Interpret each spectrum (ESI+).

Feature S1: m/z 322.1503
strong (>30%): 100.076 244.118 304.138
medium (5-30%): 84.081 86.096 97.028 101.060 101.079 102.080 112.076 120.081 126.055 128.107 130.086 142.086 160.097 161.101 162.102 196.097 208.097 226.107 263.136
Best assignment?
Ion C13H24NO8+, likely [M+H]+ of C13H23NO8; structure open. Estimated probability 0.98. RT 32 s.
Peak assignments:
  84.081 C5H10N+
  86.096 C5H12N+
  97.028 C5H5O2+
  100.076 C5H10NO+
  101.060 C5H9O2+
  112.076 C6H10NO+
  120.081 C8H10N+
  126.055 C6H8NO2+ (C7H16O6 lost)
  128.107 C7H14NO+ (C6H10O7 lost)
  130.086 C6H12NO2+ (C7H12O6 lost)
  142.086 C7H12NO2+ (C6H12O6 lost)
  160.097 C7H14NO3+ (C6H10O5 lost)
  196.097 C10H14NO3+ (C3H10O5 lost)
  208.097 C11H14NO3+ (C2H10O5 lost)
  226.107 C11H16NO4+ (C2H8O4 lost)
  244.118 C11H18NO5+ (C2H6O3 lost)
  304.138 C13H22NO7+ (H2O lost)

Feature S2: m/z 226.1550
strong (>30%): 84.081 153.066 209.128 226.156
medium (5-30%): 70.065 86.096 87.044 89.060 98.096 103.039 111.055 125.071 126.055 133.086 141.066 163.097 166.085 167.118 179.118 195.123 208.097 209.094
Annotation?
Composition C11H20N3O2+; not identified further. Estimated probability 0.98. RT 27 s.
Peak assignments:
  70.065 C4H8N+ (C7H12N2O2 lost)
  84.081 C5H10N+ (C6H10N2O2 lost)
  86.096 C5H12N+ (C6H8N2O2 lost)
  87.044 C4H7O2+ (C7H13N3 lost)
  98.096 C6H12N+ (C5H8N2O2 lost)
  111.055 C5H7N2O+ (C6H13NO lost)
  125.071 C6H9N2O+ (C5H11NO lost)
  126.055 C6H8NO2+ (C5H12N2 lost)
  141.066 C6H9N2O2+ (C5H11N lost)
  153.066 C7H9N2O2+ (C4H11N lost)
  167.118 C9H15N2O+ (C2H5NO lost)
  179.118 C10H15N2O+ (CH5NO lost)
  209.128 C11H17N2O2+ (NH3 lost)
  226.156 C11H20N3O2+ precursor

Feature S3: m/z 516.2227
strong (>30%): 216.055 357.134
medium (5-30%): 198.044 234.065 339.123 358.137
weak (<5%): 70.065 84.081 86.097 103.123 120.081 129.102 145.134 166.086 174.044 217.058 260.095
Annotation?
No confident match or formula. RT 28 s.

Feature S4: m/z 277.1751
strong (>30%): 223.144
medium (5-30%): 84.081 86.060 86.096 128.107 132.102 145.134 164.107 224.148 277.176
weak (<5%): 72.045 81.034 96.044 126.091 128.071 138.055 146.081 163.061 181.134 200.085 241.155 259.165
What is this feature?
Ion C12H25N2O5+, likely [M+H]+ of C12H24N2O5; structure open. Likely class: Organooxygen compounds. Estimated probability 0.99. RT 22 s.
Ranked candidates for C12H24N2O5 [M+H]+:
  0.15 CC(=O)NCCCCCNCC(=O)C(O)C(O)CO (in silico)
  0.05 CC(=O)NCCCCCNCC1(O)OCC(O)C1O (in silico)
  0.80 none of these
Peak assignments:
  84.081 C5H10N+ (C7H15NO5 lost)
  86.060 C4H8NO+ (C8H17NO4 lost)
  86.096 C5H12N+ (C7H13NO5 lost)
  96.044 C5H6NO+ (C7H19NO4 lost)
  128.107 C7H14NO+ (C5H11NO4 lost)
  132.102 C6H14NO2+ (C6H11NO3 lost)
  145.134 C7H17N2O+ (C5H8O4 lost)
  164.107 C10H14NO+ (C2H11NO4 lost)
  223.144 C12H19N2O2+ (3 H2O lost)
  277.176 C12H25N2O5+ precursor

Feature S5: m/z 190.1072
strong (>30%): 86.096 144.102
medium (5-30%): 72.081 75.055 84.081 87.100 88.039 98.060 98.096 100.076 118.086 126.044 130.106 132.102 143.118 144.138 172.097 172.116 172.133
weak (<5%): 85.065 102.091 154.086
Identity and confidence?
Composition C8H16NO4+; not identified further. Estimated probability 1.00. RT 25 s.
Peak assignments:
  72.081 C4H10N+ (C4H6O4 lost)
  84.081 C5H10N+ (C3H6O4 lost)
  85.065 C5H9O+ (C3H7NO3 lost)
  86.096 C5H12N+ (C3H4O4 lost)
  88.039 C3H6NO2+ (C5H10O2 lost)
  98.060 C5H8NO+ (C3H8O3 lost)
  98.096 C6H12N+ (C2H4O4 lost)
  100.076 C5H10NO+ (C3H6O3 lost)
  102.091 C5H12NO+ (C3H4O3 lost)
  118.086 C5H12NO2+ (C3H4O2 lost)
  132.102 C6H14NO2+ (C2H2O2 lost)
  144.102 C7H14NO2+ (CH2O2 lost)
  154.086 C8H12NO2+ (2 H2O lost)
  172.097 C8H14NO3+ (H2O lost)

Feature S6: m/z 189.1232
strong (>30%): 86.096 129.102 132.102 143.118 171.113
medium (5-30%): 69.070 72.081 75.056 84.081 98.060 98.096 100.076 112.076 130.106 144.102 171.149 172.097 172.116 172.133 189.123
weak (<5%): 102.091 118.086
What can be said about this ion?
Composition C8H17N2O3+; not identified further. Likely class: Carboxylic acids and derivatives. Estimated probability 1.00. RT 27 s.
Peak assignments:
  69.070 C5H9+ (C3H8N2O3 lost)
  72.081 C4H10N+ (C4H7NO3 lost)
  75.056 C2H7N2O+ (C6H10O2 lost)
  84.081 C5H10N+ (C3H7NO3 lost)
  86.096 C5H12N+ (C3H5NO3 lost)
  98.060 C5H8NO+ (C3H9NO2 lost)
  98.096 C6H12N+ (C2H5NO3 lost)
  100.076 C5H10NO+ (C3H7NO2 lost)
  102.091 C5H12NO+ (C3H5NO2 lost)
  112.076 C6H10NO+ (C2H7NO2 lost)
  118.086 C5H12NO2+ (C3H5NO lost)
  129.102 C6H13N2O+ (C2H4O2 lost)
  132.102 C6H14NO2+ (C2H3NO lost)
  143.118 C7H15N2O+ (CH2O2 lost)
  144.102 C7H14NO2+ (CH3NO lost)
  171.113 C8H15N2O2+ (H2O lost)
  172.097 C8H14NO3+ (NH3 lost)
  189.123 C8H17N2O3+ precursor

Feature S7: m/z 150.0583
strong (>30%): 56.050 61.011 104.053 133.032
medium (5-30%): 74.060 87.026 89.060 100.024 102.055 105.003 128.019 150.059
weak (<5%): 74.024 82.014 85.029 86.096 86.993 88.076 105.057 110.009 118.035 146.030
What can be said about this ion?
Methionine, C5H11NO2S, [M+H]+, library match (level 2). SMILES O=C(O)C(N)CCSC. Belongs to Carboxylic acids and derivatives. RT 22 s.
Peak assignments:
  56.050 C3H6N+ (C2H6O2S lost)
  61.011 C2H5S+ (C3H7NO2 lost)
  74.024 C2H4NO2+ (C3H8S lost)
  74.060 C3H8NO+ (C2H4OS lost)
  85.029 C4H5O2+ (CH7NS lost)
  87.026 C4H7S+ (CH5NO2 lost)
  102.055 C4H8NO2+ (CH4S lost)
  104.053 C4H10NS+ (CH2O2 lost)
  133.032 C5H9O2S+ (NH3 lost)
  150.059 C5H12NO2S+ precursor

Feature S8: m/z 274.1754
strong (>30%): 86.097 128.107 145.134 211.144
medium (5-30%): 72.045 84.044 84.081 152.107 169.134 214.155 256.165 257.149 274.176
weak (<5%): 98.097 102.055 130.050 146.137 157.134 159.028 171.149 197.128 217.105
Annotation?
Ion C12H24N3O4+, likely [M+H]+ of C12H23N3O4; structure open. Likely class: Carboxylic acids and derivatives. Estimated probability 0.98. RT 24 s.
Ranked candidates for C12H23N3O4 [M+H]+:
  0.17 CC(=O)NCCCCCNC(=O)CCC(N)C(=O)O (in silico)
  0.83 none of these
Peak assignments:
  72.045 C3H6NO+
  84.044 C4H6NO+ (C8H18N2O3 lost)
  84.081 C5H10N+ (C7H14N2O4 lost)
  86.097 C5H12N+ (C7H12N2O4 lost)
  128.107 C7H14NO+ (C5H10N2O3 lost)
  145.134 C7H17N2O+ (C5H7NO3 lost)
  152.107 C9H14NO+ (C3H10N2O3 lost)
  157.134 C8H17N2O+ (C4H7NO3 lost)
  169.134 C9H17N2O+ (C3H7NO3 lost)
  171.149 C9H19N2O+ (C3H5NO3 lost)
  211.144 C11H19N2O2+ (CH5NO2 lost)
  214.155 C10H20N3O2+ (C2H4O2 lost)
  256.165 C12H22N3O3+ (H2O lost)
  257.149 C12H21N2O4+ (NH3 lost)
  274.176 C12H24N3O4+ precursor

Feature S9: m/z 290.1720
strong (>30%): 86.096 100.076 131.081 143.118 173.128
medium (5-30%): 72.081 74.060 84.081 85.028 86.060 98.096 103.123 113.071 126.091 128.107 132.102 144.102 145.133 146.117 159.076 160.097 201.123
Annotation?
Ion C12H24N3O5+, likely [M+H]+ of C12H23N3O5; structure open. Estimated probability 0.96. RT 32 s.
Ranked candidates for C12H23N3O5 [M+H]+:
  0.13 Ser-Ala-Ile, CCC(C)C(NC(=O)C(C)NC(=O)C(N)CO)C(=O)O
  0.03 Ser-Ala-Leu, CC(C)CC(NC(=O)C(C)NC(=O)C(N)CO)C(=O)O
  0.84 none of these
Peak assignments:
  72.081 C4H10N+
  74.060 C3H8NO+
  84.081 C5H10N+
  85.028 C4H5O2+
  86.060 C4H8NO+
  86.096 C5H12N+
  98.096 C6H12N+ (C6H12N2O5 lost)
  100.076 C5H10NO+ (C7H14N2O4 lost)
  103.123 C5H15N2+ (C7H9NO5 lost)
  113.071 C5H9N2O+ (C7H15NO4 lost)
  126.091 C7H12NO+ (C5H12N2O4 lost)
  128.107 C7H14NO+ (C5H10N2O4 lost)
  131.081 C5H11N2O2+ (C7H13NO3 lost)
  132.102 C6H14NO2+ (C6H10N2O3 lost)
  143.118 C7H15N2O+ (C5H9NO4 lost)
  144.102 C7H14NO2+ (C5H10N2O3 lost)
  145.133 C7H17N2O+ (C5H7NO4 lost)
  146.117 C7H16NO2+ (C5H8N2O3 lost)
  159.076 C6H11N2O3+ (C6H13NO2 lost)
  160.097 C7H14NO3+ (C5H10N2O2 lost)
  173.128 C8H17N2O2+ (C4H7NO3 lost)
  201.123 C9H17N2O3+ (C3H7NO2 lost)

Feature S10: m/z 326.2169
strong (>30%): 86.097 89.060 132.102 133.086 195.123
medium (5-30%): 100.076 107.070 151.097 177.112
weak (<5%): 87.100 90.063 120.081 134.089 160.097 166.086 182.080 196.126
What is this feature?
Composition C14H32NO7+; not identified further. This ion alone may not settle the call. Estimated probability 0.92. RT 25 s.
Peak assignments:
  86.097 C5H12N+
  89.060 C4H9O2+
  100.076 C5H10NO+
  107.070 C4H11O3+
  132.102 C6H14NO2+ (C8H18O5 lost)
  151.097 C6H15O4+ (C8H17NO3 lost)
  177.112 C8H17O4+ (C6H15NO3 lost)
  195.123 C8H19O5+ (C6H13NO2 lost)

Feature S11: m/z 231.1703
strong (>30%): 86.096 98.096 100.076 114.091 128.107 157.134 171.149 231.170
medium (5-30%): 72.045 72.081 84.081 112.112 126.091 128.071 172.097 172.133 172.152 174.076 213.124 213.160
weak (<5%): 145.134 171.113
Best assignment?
Ion C11H23N2O3+, likely [M+H]+ of C11H22N2O3; structure open. Estimated probability 0.95. RT 23 s.
Peak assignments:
  72.045 C3H6NO+ (C8H17NO2 lost)
  72.081 C4H10N+ (C7H13NO3 lost)
  84.081 C5H10N+ (C6H13NO3 lost)
  86.096 C5H12N+ (C6H11NO3 lost)
  98.096 C6H12N+ (C5H11NO3 lost)
  100.076 C5H10NO+ (C6H13NO2 lost)
  112.112 C7H14N+ (C4H9NO3 lost)
  114.091 C6H12NO+ (C5H11NO2 lost)
  126.091 C7H12NO+ (C4H11NO2 lost)
  128.071 C6H10NO2+ (C5H13NO lost)
  128.107 C7H14NO+ (C4H9NO2 lost)
  145.134 C7H17N2O+ (C4H6O2 lost)
  157.134 C8H17N2O+ (C3H6O2 lost)
  171.113 C8H15N2O2+ (C3H8O lost)
  171.149 C9H19N2O+ (C2H4O2 lost)
  172.097 C8H14NO3+ (C3H9N lost)
  172.133 C9H18NO2+ (C2H5NO lost)
  213.160 C11H21N2O2+ (H2O lost)
  231.170 C11H23N2O3+ precursor

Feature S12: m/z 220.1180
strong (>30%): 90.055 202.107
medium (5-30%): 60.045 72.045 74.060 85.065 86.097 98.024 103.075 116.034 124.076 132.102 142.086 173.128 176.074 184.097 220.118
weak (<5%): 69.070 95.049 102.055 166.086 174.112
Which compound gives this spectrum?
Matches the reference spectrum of pantothenic acid. Formula C9H17NO5, ion [M+H]+, structure CC(C)(CO)C(O)C(=O)NCCC(=O)O. Class: Organic oxygen compounds / Organooxygen compounds. RT 27 s.
Peak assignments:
  69.070 C5H9+ (C4H9NO5 lost)
  72.045 C3H6NO+ (C6H12O4 lost)
  85.065 C5H9O+ (C4H9NO4 lost)
  86.097 C5H12N+ (C4H6O5 lost)
  90.055 C3H8NO2+ (C6H10O3 lost)
  95.049 C6H7O+ (C3H11NO4 lost)
  98.024 C4H4NO2+ (C5H14O3 lost)
  103.075 C5H11O2+ from *C(O)C(C)(C)CO
  116.034 C4H6NO3+ from *C(=O)NCCC(=O)O
  124.076 C7H10NO+ (C2H8O4 lost)
  142.086 C7H12NO2+ (C2H6O3 lost)
  166.086 C9H12NO2+ (3 H2O lost)
  174.112 C8H16NO3+ (CH2O2 lost)
  184.097 C9H14NO3+ (2 H2O lost)
  202.107 C9H16NO4+ (H2O lost)
  220.118 C9H18NO5+ precursor

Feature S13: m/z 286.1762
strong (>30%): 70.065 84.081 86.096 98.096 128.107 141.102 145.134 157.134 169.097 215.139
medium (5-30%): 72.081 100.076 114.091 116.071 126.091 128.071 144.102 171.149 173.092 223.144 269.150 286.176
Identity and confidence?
Ion C13H24N3O4+, likely [M+H]+ of C13H23N3O4; structure open. Estimated probability 0.93. RT 33 s.
Peak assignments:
  70.065 C4H8N+
  72.081 C4H10N+
  84.081 C5H10N+
  86.096 C5H12N+
  98.096 C6H12N+ (C7H12N2O4 lost)
  100.076 C5H10NO+ (C8H14N2O3 lost)
  114.091 C6H12NO+ (C7H12N2O3 lost)
  116.071 C5H10NO2+ (C8H14N2O2 lost)
  126.091 C7H12NO+ (C6H12N2O3 lost)
  128.071 C6H10NO2+ (C7H14N2O2 lost)
  128.107 C7H14NO+ (C6H10N2O3 lost)
  141.102 C7H13N2O+ (C6H11NO3 lost)
  144.102 C7H14NO2+ (C6H10N2O2 lost)
  145.134 C7H17N2O+ (C6H7NO3 lost)
  157.134 C8H17N2O+ (C5H7NO3 lost)
  169.097 C8H13N2O2+ (C5H11NO2 lost)
  171.149 C9H19N2O+ (C4H5NO3 lost)
  173.092 C7H13N2O3+ (C6H11NO lost)
  215.139 C10H19N2O3+ (C3H5NO lost)
  223.144 C12H19N2O2+ (CH5NO2 lost)
  269.150 C13H21N2O4+ (NH3 lost)
  286.176 C13H24N3O4+ precursor

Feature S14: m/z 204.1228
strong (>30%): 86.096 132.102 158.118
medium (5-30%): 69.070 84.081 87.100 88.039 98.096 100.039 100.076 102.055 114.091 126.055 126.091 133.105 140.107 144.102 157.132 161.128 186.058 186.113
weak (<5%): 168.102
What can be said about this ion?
Composition C9H18NO4+; not identified further. Likely class: Carboxylic acids and derivatives. Estimated probability 1.00. RT 29 s.
Peak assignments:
  69.070 C5H9+ (C4H9NO4 lost)
  84.081 C5H10N+ (C4H8O4 lost)
  86.096 C5H12N+ (C4H6O4 lost)
  88.039 C3H6NO2+ (C6H12O2 lost)
  98.096 C6H12N+ (C3H6O4 lost)
  100.039 C4H6NO2+ (C5H12O2 lost)
  100.076 C5H10NO+ (C4H8O3 lost)
  102.055 C4H8NO2+ (C5H10O2 lost)
  114.091 C6H12NO+ (C3H6O3 lost)
  126.055 C6H8NO2+ (C3H10O2 lost)
  126.091 C7H12NO+ (C2H6O3 lost)
  132.102 C6H14NO2+ (C3H4O2 lost)
  140.107 C8H14NO+ (CH2O2 + H2O lost)
  144.102 C7H14NO2+ (C2H4O2 lost)
  158.118 C8H16NO2+ (CH2O2 lost)
  168.102 C9H14NO2+ (2 H2O lost)
  186.113 C9H16NO3+ (H2O lost)

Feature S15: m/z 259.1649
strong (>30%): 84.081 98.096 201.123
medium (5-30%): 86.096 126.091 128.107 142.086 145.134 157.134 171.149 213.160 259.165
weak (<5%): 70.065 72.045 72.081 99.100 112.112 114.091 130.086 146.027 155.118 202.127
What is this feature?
Ion C12H23N2O4+, likely [M+H]+ of C12H22N2O4; structure open. Estimated probability 0.98. RT 23 s.
Peak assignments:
  84.081 C5H10N+ (C7H13NO4 lost)
  86.096 C5H12N+ (C7H11NO4 lost)
  98.096 C6H12N+ (C6H11NO4 lost)
  126.091 C7H12NO+ (C5H11NO3 lost)
  128.107 C7H14NO+ (C5H9NO3 lost)
  130.086 C6H12NO2+ (C6H11NO2 lost)
  142.086 C7H12NO2+ (C5H11NO2 lost)
  145.134 C7H17N2O+ (C5H6O3 lost)
  157.134 C8H17N2O+ (C4H6O3 lost)
  171.149 C9H19N2O+ (C3H4O3 lost)
  201.123 C9H17N2O3+ (C3H6O lost)
  213.160 C11H21N2O2+ (CH2O2 lost)
  259.165 C12H23N2O4+ precursor

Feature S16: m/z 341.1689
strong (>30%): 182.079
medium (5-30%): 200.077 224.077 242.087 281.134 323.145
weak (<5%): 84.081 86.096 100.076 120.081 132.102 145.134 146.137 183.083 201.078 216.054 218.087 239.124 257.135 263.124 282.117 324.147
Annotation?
Unknown. RT 28 s.

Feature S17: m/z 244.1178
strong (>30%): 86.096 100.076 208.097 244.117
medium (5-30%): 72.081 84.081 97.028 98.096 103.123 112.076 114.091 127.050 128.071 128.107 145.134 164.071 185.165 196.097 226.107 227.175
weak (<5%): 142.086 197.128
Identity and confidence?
Best ion formula, uncertain: C11H18NO5+. Estimated probability 0.63. RT 28 s.
Peak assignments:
  72.081 C4H10N+ (C7H8O5 lost)
  84.081 C5H10N+ (C6H8O5 lost)
  86.096 C5H12N+ (C6H6O5 lost)
  97.028 C5H5O2+ (C6H13NO3 lost)
  98.096 C6H12N+ (C5H6O5 lost)
  100.076 C5H10NO+ (C6H8O4 lost)
  112.076 C6H10NO+ (C5H8O4 lost)
  114.091 C6H12NO+ (C5H6O4 lost)
  128.071 C6H10NO2+ (C5H8O3 lost)
  128.107 C7H14NO+ (C4H4O4 lost)
  142.086 C7H12NO2+ (C4H6O3 lost)
  164.071 C9H10NO2+ (C2H8O3 lost)
  196.097 C10H14NO3+ (CH4O2 lost)
  208.097 C11H14NO3+ (2 H2O lost)
  226.107 C11H16NO4+ (H2O lost)
  244.117 C11H18NO5+ precursor

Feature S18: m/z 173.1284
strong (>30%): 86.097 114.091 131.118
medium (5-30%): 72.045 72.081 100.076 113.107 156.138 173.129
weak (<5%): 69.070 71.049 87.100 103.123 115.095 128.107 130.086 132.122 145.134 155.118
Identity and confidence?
C8H16N2O2, seen as [M+H]+. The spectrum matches N-(4-acetamidobutyl)acetamide, CC(=O)NCCCCNC(C)=O (MSI level 2). (Organic acids and derivatives / Carboxylic acids and derivatives). RT 28 s.
Peak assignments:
  69.070 C5H9+ (C3H8N2O2 lost)
  71.049 C4H7O+ (C4H10N2O lost)
  72.045 C3H6NO+ (C5H11NO lost)
  72.081 C4H10N+ (C4H7NO2 lost)
  86.097 C5H12N+ (C3H5NO2 lost)
  100.076 C5H10NO+ from *CCCNC(C)=O
  103.123 C5H15N2+ (C3H2O2 lost)
  113.107 C6H13N2+ (C2H4O2 lost)
  114.091 C6H12NO+ from *CCCCNC(C)=O
  128.107 C7H14NO+ (CH3NO lost)
  130.086 C6H12NO2+ (C2H5N lost)
  131.118 C6H15N2O+ (C2H2O lost)
  155.118 C8H15N2O+ (H2O lost)
  173.129 C8H17N2O2+ precursor

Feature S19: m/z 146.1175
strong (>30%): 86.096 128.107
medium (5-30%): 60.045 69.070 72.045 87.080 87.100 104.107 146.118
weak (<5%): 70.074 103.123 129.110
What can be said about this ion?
Composition C7H16NO2+; not identified further. Estimated probability 1.00. RT 34 s.
Peak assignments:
  60.045 C2H6NO+ (C5H10O lost)
  69.070 C5H9+ (C2H7NO2 lost)
  72.045 C3H6NO+ (C4H10O lost)
  86.096 C5H12N+ (C2H4O2 lost)
  87.080 C5H11O+ (C2H5NO lost)
  104.107 C5H14NO+ (C2H2O lost)
  128.107 C7H14NO+ (H2O lost)
  146.118 C7H16NO2+ precursor

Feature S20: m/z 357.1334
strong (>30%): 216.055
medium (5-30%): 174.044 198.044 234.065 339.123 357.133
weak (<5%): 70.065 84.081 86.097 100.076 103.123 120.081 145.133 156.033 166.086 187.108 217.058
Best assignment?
Not annotated. RT 28 s.

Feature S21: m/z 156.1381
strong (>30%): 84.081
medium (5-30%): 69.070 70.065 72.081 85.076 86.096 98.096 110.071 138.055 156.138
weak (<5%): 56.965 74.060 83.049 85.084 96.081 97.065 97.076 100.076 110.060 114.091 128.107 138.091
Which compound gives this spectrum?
Composition C9H18NO+; not identified further. Estimated probability 0.99. RT 30 s.
Peak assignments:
  69.070 C5H9+ (C4H9NO lost)
  70.065 C4H8N+ (C5H10O lost)
  72.081 C4H10N+ (C5H8O lost)
  74.060 C3H8NO+ (C6H10 lost)
  84.081 C5H10N+ (C4H8O lost)
  86.096 C5H12N+ (C4H6O lost)
  98.096 C6H12N+ (C3H6O lost)
  100.076 C5H10NO+ (C4H8 lost)
  156.138 C9H18NO+ precursor

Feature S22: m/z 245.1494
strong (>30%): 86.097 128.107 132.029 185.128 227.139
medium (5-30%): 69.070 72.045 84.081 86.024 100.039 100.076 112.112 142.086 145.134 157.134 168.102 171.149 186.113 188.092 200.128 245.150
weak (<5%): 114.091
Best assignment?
Ion C11H21N2O4+, likely [M+H]+ of C11H20N2O4; structure open. Likely class: Fatty Acyls. Estimated probability 0.96. RT 33 s.
Ranked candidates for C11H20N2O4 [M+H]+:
  0.22 CC(=O)NCCCCCNC(=O)CCC(=O)O (in silico)
  0.78 none of these
Peak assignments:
  69.070 C5H9+ (C6H12N2O4 lost)
  72.045 C3H6NO+ (C8H15NO3 lost)
  84.081 C5H10N+ (C6H11NO4 lost)
  86.024 C3H4NO2+ (C8H17NO2 lost)
  86.097 C5H12N+ (C6H9NO4 lost)
  100.039 C4H6NO2+ (C7H15NO2 lost)
  100.076 C5H10NO+ (C6H11NO3 lost)
  112.112 C7H14N+ (C4H7NO4 lost)
  114.091 C6H12NO+ (C5H9NO3 lost)
  128.107 C7H14NO+ (C4H7NO3 lost)
  132.029 C4H6NO4+ (C7H15N lost)
  142.086 C7H12NO2+ (C4H9NO2 lost)
  145.134 C7H17N2O+ (C4H4O3 lost)
  157.134 C8H17N2O+ (C3H4O3 lost)
  168.102 C9H14NO2+ (C2H7NO2 lost)
  171.149 C9H19N2O+ (C2H2O3 lost)
  185.128 C9H17N2O2+ (C2H4O2 lost)
  186.113 C9H16NO3+ (C2H5NO lost)
  188.092 C8H14NO4+ (C3H7N lost)
  200.128 C10H18NO3+ (CH3NO lost)
  227.139 C11H19N2O3+ (H2O lost)
  245.150 C11H21N2O4+ precursor

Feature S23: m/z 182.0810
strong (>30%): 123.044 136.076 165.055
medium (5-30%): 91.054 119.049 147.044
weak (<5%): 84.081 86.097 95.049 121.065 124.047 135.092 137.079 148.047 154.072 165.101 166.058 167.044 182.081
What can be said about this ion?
[M+H]+ of Tyrosine (C9H11NO3); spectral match. NC(Cc1ccc(O)cc1)C(=O)O. (Organic acids and derivatives / Carboxylic acids and derivatives). RT 23 s.
Peak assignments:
  91.054 C7H7+ (C2H5NO3 lost)
  95.049 C6H7O+ (C3H5NO2 lost)
  119.049 C8H7O+ (CH5NO2 lost)
  121.065 C8H9O+ (CH3NO2 lost)
  123.044 C7H7O2+ (C2H5NO lost)
  136.076 C8H10NO+ (CH2O2 lost)
  147.044 C9H7O2+ (H2O + NH3 lost)
  165.055 C9H9O3+ (NH3 lost)
  182.081 C9H12NO3+ precursor

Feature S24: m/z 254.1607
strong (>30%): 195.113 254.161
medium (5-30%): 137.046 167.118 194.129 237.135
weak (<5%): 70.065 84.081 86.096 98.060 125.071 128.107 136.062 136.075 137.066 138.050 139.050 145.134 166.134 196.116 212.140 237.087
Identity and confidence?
Composition C11H20N5O2+; not identified further. Likely class: Carboxylic acids and derivatives. Estimated probability 1.00. RT 23 s.
Peak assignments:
  137.046 C5H5N4O+ (C6H15NO lost)
  167.118 C9H15N2O+ (C2H5N3O lost)
  194.129 C10H16N3O+ (CH4N2O lost)
  195.113 C10H15N2O2+ (CH5N3 lost)
  237.135 C11H17N4O2+ (NH3 lost)
  254.161 C11H20N5O2+ precursor

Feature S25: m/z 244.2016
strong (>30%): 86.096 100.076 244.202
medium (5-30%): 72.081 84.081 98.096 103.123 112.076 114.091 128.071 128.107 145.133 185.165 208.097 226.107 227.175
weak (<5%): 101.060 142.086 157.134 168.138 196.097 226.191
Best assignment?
Ion C12H26N3O2+, likely [M+H]+ of C12H25N3O2; structure open. Estimated probability 0.95. RT 24 s.
Ranked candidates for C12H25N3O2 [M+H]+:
  0.07 CC(=O)NCCCCC(=O)NCCCCCN (in silico)
  0.04 CC(=O)NCCCCCNCCCNC(C)=O (in silico)
  0.89 none of these
Peak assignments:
  72.081 C4H10N+ (C8H16N2O2 lost)
  84.081 C5H10N+ (C7H16N2O2 lost)
  86.096 C5H12N+ (C7H14N2O2 lost)
  98.096 C6H12N+ (C6H14N2O2 lost)
  100.076 C5H10NO+ (C7H16N2O lost)
  101.060 C5H9O2+ (C7H17N3 lost)
  103.123 C5H15N2+ (C7H11NO2 lost)
  112.076 C6H10NO+ (C6H16N2O lost)
  114.091 C6H12NO+ (C6H14N2O lost)
  128.071 C6H10NO2+ (C6H16N2 lost)
  128.107 C7H14NO+ (C5H12N2O lost)
  142.086 C7H12NO2+ (C5H14N2 lost)
  145.133 C7H17N2O+ (C5H9NO lost)
  157.134 C8H17N2O+ (C4H9NO lost)
  168.138 C10H18NO+ (C2H8N2O lost)
  185.165 C10H21N2O+ (C2H5NO lost)
  226.191 C12H24N3O+ (H2O lost)
  227.175 C12H23N2O2+ (NH3 lost)
  244.202 C12H26N3O2+ precursor

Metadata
Organism: Homo sapiens
Acquired on: Q Exactive
Study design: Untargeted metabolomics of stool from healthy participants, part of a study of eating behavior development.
Clinical group: healthy
Extract: ethanol-water (9:1)
Material: stool
Method: C18 RP-UHPLC, Q Exactive, positive mode
Title: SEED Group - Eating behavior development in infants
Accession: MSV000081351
